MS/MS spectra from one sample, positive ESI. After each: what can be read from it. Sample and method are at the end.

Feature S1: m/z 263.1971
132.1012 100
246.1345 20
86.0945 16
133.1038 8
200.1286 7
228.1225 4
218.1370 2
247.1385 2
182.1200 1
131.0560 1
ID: Assigned ions: 200.1286 C10H18NO3+, 132.1012 C6H14NO2+. Composition C12H27N2O4+; not identified further. Confidence 1.00. tR 26 s.

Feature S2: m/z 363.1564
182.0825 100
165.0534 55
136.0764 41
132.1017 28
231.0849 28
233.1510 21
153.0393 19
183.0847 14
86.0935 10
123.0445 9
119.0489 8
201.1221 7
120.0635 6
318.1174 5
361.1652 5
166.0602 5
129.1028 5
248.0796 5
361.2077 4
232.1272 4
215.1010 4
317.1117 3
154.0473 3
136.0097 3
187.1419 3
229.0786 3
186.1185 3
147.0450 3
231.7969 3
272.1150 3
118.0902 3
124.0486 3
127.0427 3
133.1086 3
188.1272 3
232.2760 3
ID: Assigned ions: 165.0534 C9H9O3+, 132.1017 C6H14NO2+. Composition C18H23N2O6+; not identified further. Confidence 1.00. tR 36 s.

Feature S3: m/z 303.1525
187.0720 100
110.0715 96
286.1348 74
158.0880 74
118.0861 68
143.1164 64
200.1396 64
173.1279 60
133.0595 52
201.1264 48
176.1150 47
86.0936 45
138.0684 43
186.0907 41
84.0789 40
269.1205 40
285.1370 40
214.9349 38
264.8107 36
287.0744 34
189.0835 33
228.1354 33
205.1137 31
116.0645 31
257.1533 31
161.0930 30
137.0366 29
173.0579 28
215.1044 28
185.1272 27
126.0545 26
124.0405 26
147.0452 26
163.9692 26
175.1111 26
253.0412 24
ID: No annotation. tR 55 s.

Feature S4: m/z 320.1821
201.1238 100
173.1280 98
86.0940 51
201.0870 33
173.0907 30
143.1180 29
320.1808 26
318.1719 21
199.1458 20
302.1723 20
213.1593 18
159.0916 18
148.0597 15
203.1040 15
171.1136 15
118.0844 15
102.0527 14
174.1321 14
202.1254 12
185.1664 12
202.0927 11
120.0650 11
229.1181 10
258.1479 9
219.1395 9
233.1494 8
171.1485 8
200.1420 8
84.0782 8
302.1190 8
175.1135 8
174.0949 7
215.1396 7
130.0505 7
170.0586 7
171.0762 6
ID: Fragment formulas: 201.1238 C9H17N2O3+, 201.0870 C8H13N2O4+, 173.1280 C8H17N2O2+, 173.0907 C7H13N2O3+. C13H26N3O6+; most likely C13H25N3O6 as [M+H]+. No structure assigned. Confidence 0.94. tR 93 s.
Possible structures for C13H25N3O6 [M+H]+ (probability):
  Ser-Leu-Thr, CC(C)CC(NC(=O)C(N)CO)C(=O)NC(C(=O)O)C(C)O 0.06
  Leu-Ser-Thr, CC(C)CC(N)C(=O)NC(CO)C(=O)NC(C(=O)O)C(C)O 0.04
  none of these 0.90

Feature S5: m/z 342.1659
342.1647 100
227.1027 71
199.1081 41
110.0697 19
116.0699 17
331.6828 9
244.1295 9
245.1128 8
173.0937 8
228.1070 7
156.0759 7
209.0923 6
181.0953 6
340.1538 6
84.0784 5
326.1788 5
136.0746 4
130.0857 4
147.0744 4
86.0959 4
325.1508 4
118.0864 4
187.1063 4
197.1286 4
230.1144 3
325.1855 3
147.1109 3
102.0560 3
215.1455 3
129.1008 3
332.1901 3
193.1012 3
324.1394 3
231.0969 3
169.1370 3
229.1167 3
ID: Assigned ions: 245.1128 C10H17N2O5+, 227.1027 C10H15N2O4+, 199.1081 C9H15N2O3+, 116.0699 C5H10NO2+. C15H24N3O6+; most likely C15H23N3O6 as [M+H]+. No structure assigned. Confidence 0.94. tR 93 s.
Possible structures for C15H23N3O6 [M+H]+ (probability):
  Pro-Glu-Pro, O=C(O)CCC(NC(=O)C1CCCN1)C(=O)N1CCCC1C(=O)O 0.24
  none of these 0.76

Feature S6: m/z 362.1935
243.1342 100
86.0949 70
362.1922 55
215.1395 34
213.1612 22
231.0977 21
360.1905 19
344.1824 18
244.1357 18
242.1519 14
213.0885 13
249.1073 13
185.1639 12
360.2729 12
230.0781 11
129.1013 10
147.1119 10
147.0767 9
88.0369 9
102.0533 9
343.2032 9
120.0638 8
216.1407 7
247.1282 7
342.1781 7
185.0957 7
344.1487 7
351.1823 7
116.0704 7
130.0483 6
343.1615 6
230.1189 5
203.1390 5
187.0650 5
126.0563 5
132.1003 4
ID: C15H28N3O7+; most likely C15H27N3O7 as [M+H]+. No structure assigned. Confidence 0.96. tR 102 s.

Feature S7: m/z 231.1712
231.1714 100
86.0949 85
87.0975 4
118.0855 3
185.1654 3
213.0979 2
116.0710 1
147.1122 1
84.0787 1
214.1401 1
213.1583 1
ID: Unknown. tR 103 s.

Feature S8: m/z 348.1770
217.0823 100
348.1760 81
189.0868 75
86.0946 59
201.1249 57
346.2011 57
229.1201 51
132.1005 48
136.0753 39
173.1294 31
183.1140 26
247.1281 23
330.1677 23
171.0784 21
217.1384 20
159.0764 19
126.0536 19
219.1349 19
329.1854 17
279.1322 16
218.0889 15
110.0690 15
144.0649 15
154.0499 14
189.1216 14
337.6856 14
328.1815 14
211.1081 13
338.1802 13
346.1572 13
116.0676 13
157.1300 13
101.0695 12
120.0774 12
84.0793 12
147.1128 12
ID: Main product ions: 217.0823 C8H13N2O5+, 189.0868 C7H13N2O4+, 132.1005 C6H14NO2+. C14H26N3O7+; most likely C14H25N3O7 as [M+H]+. No structure assigned. Confidence 0.92. tR 109 s.

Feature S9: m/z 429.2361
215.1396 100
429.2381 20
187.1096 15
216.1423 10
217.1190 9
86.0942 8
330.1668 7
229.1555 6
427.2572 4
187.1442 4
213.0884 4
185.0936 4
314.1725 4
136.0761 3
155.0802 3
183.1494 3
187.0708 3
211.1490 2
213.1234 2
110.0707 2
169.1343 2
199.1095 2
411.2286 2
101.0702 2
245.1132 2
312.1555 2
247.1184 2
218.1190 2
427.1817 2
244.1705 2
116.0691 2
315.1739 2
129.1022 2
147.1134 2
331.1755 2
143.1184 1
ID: C19H33N4O7+; most likely C19H32N4O7 as [M+H]+. No structure assigned. Confidence 0.93. tR 120 s.
Possible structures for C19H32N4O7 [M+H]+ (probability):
  CC(C)C(N)C(=O)NC(CC(=O)O)C(=O)N1CCCC1C(=O)NC(C(=O)O)C(C)C (in silico) 0.06
  CC(C)C(NC(=O)C1CCCN1C(=O)C(NC(=O)C(N)CC(=O)O)C(C)C)C(=O)O (in silico) 0.06
  none of these 0.88

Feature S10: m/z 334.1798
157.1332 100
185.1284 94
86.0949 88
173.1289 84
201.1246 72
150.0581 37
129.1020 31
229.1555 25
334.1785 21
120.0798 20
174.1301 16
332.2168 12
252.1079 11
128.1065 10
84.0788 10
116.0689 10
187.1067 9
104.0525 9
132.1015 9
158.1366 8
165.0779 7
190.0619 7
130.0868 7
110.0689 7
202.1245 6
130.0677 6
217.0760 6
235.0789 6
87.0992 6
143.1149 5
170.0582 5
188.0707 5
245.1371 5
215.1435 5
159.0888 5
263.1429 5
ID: Main product ions: 185.1284 C9H17N2O2+, 157.1332 C8H17N2O+, 150.0581 C5H12NO2S+. C14H28N3O4S+; most likely C14H27N3O4S as [M+H]+. No structure assigned. Confidence 0.97. tR 130 s.

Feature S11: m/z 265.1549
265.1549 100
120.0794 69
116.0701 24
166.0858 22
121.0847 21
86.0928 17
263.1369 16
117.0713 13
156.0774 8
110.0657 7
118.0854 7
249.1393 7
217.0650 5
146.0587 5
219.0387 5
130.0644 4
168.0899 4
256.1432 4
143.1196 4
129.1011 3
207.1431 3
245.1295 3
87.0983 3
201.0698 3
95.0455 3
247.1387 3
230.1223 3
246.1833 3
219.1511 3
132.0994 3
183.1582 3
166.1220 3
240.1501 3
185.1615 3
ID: C14H21N2O3+; most likely C14H20N2O3 as [M+H]+. No structure assigned. Class: Carboxylic acids and derivatives. Confidence 0.82. tR 131 s.

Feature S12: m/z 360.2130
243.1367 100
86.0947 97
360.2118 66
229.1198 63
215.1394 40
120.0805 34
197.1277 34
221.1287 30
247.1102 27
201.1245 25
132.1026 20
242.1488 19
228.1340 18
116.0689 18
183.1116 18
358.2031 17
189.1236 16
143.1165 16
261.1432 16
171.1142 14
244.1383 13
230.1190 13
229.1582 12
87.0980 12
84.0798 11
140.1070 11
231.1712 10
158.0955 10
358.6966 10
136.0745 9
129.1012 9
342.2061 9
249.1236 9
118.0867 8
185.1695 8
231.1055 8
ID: Peaks explained: 242.1488 C11H20N3O3+, 215.1394 C10H19N2O3+, 197.1277 C10H17N2O2+, 120.0805 C8H10N+. C16H30N3O6+; most likely C16H29N3O6 as [M+H]+. No structure assigned. Confidence 0.92. tR 140 s.

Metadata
Sample origin: Mus musculus
Acquired on: maXis
Preparation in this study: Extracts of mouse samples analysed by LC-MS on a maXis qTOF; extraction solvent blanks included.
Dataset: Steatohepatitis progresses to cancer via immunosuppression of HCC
